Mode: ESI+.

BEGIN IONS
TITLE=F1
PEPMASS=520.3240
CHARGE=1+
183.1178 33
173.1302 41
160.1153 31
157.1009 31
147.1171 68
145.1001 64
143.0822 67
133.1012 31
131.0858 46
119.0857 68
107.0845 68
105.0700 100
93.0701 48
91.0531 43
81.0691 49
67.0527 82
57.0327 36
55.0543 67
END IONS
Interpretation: Ion C29H46NO7+, likely [M+H]+ of C29H45NO7; structure open. tR 1.8 min.
Assigned peaks: 55.0543 = C4H7+ | 57.0327 = C3H5O+ | 67.0527 = C5H7+ | 81.0691 = C6H9+ | 91.0531 = C7H7+ | 93.0701 = C7H9+ | 105.0700 = C8H9+ | 107.0845 = C8H11+ | 119.0857 = C9H11+ | 131.0858 = C10H11+ | 133.1012 = C10H13+ | 145.1001 = C11H13+ | 147.1171 = C11H15+ | 157.1009 = C12H13+ | 173.1302 = C13H17+ | 183.1178 = C14H15+

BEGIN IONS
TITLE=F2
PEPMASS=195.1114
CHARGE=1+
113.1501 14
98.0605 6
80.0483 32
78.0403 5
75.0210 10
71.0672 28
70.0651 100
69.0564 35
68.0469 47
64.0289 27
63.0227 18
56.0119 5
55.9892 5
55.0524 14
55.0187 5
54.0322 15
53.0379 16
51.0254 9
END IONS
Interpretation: Composition C10H15N2O2+; not identified further. tR 0.9 min.
Assigned peaks: 53.0379 = C4H5+ | 54.0322 = C3H4N+ | 55.0187 = C3H3O+ | 56.0119 = C2H2NO+ | 63.0227 = C5H3+ | 70.0651 = C4H8N+ | 80.0483 = C5H6N+ | 98.0605 = C5H8NO+

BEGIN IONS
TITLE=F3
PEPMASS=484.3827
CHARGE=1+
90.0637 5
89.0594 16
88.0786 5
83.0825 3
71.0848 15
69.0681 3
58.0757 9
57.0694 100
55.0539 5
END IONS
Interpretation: Ion C24H54NO8+, likely [M+NH4]+ of C24H50O8; structure open. Likely class: Organooxygen compounds. tR 2.3 min.
Candidates for C24H50O8 [M+NH4]+, with the chance of each: CCCCCCCCCCOCCOCCOCCOCCOCCOCCOCCO 50% | CC(C)CCCCCCCOCCOCCOCCOCCOCCOCCOCCO 5% | CCCCCCCCOCCOCCOCCOCCOCCOCCOCCOCC 4% | none of these 41%
Assigned peaks: 55.0539 = C4H7+ | 57.0694 = C4H9+ | 71.0848 = C5H11+ | 89.0594 = C4H9O2+

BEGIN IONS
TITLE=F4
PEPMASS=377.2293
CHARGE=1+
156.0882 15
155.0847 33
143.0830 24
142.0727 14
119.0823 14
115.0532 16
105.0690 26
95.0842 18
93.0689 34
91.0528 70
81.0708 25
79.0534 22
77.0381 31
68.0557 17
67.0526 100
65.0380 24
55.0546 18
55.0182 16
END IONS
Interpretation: Composition C22H33O5+; not identified further. tR 1.5 min.
Assigned peaks: 55.0182 = C3H3O+ | 55.0546 = C4H7+ | 65.0380 = C5H5+ | 67.0526 = C5H7+ | 77.0381 = C6H5+ | 79.0534 = C6H7+ | 81.0708 = C6H9+ | 91.0528 = C7H7+ | 93.0689 = C7H9+ | 95.0842 = C7H11+ | 105.0690 = C8H9+ | 115.0532 = C9H7+ | 155.0847 = C12H11+

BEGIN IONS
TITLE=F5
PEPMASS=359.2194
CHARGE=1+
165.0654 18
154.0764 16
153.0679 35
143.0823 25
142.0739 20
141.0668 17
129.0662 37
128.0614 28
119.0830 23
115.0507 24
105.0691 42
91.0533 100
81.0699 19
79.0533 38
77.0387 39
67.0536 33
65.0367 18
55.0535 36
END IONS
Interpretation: Ion C22H31O4+, likely [M+H]+ of C22H30O4; structure open. Likely class: Steroids and steroid derivatives. tR 1.5 min.
Candidates for C22H30O4 [M+H]+, with the chance of each: Canrenoic acid, CC12CCC(=O)C=C1C=CC1C2CCC2(C)C1CCC2(O)CCC(=O)O 34% | CC1CC2C(CCC3(C)C(C(=O)C(=O)O)CCC23)C2(C)CCC(=O)C=C12 3% | none of these 63%
Assigned peaks: 55.0535 = C4H7+ | 67.0536 = C5H7+ | 77.0387 = C6H5+ | 79.0533 = C6H7+ | 81.0699 = C6H9+ | 91.0533 = C7H7+ | 105.0691 = C8H9+ | 153.0679 = C12H9+

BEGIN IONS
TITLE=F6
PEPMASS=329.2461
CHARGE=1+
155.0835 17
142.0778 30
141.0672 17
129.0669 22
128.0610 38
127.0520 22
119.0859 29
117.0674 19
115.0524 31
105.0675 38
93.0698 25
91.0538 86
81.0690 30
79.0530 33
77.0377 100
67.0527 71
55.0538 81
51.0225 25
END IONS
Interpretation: Composition C22H33O2+; not identified further. tR 1.6 min.
Assigned peaks: 51.0225 = C4H3+ | 55.0538 = C4H7+ | 67.0527 = C5H7+ | 77.0377 = C6H5+ | 79.0530 = C6H7+ | 81.0690 = C6H9+ | 91.0538 = C7H7+ | 93.0698 = C7H9+ | 115.0524 = C9H7+ | 119.0859 = C9H11+ | 155.0835 = C12H11+

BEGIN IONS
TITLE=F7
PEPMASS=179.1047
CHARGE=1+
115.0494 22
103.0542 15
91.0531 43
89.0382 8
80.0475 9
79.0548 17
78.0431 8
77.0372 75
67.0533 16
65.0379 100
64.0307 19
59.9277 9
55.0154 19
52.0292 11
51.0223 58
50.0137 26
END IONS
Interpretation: Composition C11H15O2+; not identified further. tR 1.4 min.
Assigned peaks: 51.0223 = C4H3+ | 65.0379 = C5H5+ | 67.0533 = C5H7+ | 77.0372 = C6H5+ | 79.0548 = C6H7+ | 89.0382 = C7H5+ | 91.0531 = C7H7+ | 103.0542 = C8H7+

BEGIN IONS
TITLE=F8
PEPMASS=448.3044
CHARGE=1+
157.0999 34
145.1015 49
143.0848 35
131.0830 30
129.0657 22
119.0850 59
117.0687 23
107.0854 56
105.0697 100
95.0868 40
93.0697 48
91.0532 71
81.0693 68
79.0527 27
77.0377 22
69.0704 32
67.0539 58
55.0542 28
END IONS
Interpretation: Composition C26H42NO5+; not identified further. Likely class: Steroids and steroid derivatives. tR 1.8 min.
Assigned peaks: 55.0542 = C4H7+ | 67.0539 = C5H7+ | 69.0704 = C5H9+ | 77.0377 = C6H5+ | 79.0527 = C6H7+ | 81.0693 = C6H9+ | 91.0532 = C7H7+ | 93.0697 = C7H9+ | 95.0868 = C7H11+ | 105.0697 = C8H9+ | 107.0854 = C8H11+ | 117.0687 = C9H9+ | 119.0850 = C9H11+ | 143.0848 = C11H11+ | 145.1015 = C11H13+ | 157.0999 = C12H13+

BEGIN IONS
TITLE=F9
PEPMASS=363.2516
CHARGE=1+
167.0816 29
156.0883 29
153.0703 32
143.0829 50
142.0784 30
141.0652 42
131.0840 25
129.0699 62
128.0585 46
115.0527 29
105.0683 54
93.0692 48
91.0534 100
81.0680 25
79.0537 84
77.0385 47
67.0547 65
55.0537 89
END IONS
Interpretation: Ion C22H35O4+, likely [M+H]+ of C22H34O4; structure open. tR 1.6 min.
Assigned peaks: 55.0537 = C4H7+ | 67.0547 = C5H7+ | 77.0385 = C6H5+ | 79.0537 = C6H7+ | 81.0680 = C6H9+ | 91.0534 = C7H7+ | 93.0692 = C7H9+ | 105.0683 = C8H9+ | 115.0527 = C9H7+ | 129.0699 = C10H9+ | 131.0840 = C10H11+ | 153.0703 = C12H9+

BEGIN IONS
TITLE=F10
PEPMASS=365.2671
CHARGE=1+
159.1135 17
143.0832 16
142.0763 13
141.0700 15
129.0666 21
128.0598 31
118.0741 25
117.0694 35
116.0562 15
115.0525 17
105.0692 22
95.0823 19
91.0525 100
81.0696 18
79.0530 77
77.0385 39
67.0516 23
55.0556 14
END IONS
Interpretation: Ion C22H37O4+, likely [M+H]+ of C22H36O4; structure open. tR 1.7 min.
Assigned peaks: 55.0556 = C4H7+ | 77.0385 = C6H5+ | 79.0530 = C6H7+ | 81.0696 = C6H9+ | 91.0525 = C7H7+ | 105.0692 = C8H9+ | 115.0525 = C9H7+ | 117.0694 = C9H9+ | 141.0700 = C11H9+

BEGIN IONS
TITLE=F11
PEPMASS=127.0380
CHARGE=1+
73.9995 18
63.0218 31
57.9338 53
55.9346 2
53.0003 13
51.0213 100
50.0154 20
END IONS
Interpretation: Composition C6H7O3+; not identified further. tR 0.8 min.
Assigned peaks: 51.0213 = C4H3+ | 63.0218 = C5H3+

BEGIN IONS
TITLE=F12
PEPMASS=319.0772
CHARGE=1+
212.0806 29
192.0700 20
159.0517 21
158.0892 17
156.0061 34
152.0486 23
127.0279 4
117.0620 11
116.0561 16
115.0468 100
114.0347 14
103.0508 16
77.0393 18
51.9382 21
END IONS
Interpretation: No confident match or formula. tR 1.0 min.

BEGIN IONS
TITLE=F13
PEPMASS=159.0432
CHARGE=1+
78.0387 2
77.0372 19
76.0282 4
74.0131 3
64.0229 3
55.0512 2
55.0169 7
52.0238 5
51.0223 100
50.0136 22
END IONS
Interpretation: Composition C10H7O2+; not identified further. tR 1.0 min.
Assigned peaks: 51.0223 = C4H3+ | 55.0169 = C3H3O+ | 77.0372 = C6H5+

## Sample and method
Species: Antarctic bacteria
Mass spectrometer: Agilent QTOF
Preparation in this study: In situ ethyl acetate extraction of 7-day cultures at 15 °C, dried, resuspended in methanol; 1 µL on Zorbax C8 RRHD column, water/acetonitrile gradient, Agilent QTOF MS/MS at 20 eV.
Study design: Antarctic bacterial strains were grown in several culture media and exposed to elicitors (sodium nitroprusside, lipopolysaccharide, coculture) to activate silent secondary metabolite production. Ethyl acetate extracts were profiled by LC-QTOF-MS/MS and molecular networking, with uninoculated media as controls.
Medium: CGA
Treatment: lipopolysaccharide (LPS)
Dataset: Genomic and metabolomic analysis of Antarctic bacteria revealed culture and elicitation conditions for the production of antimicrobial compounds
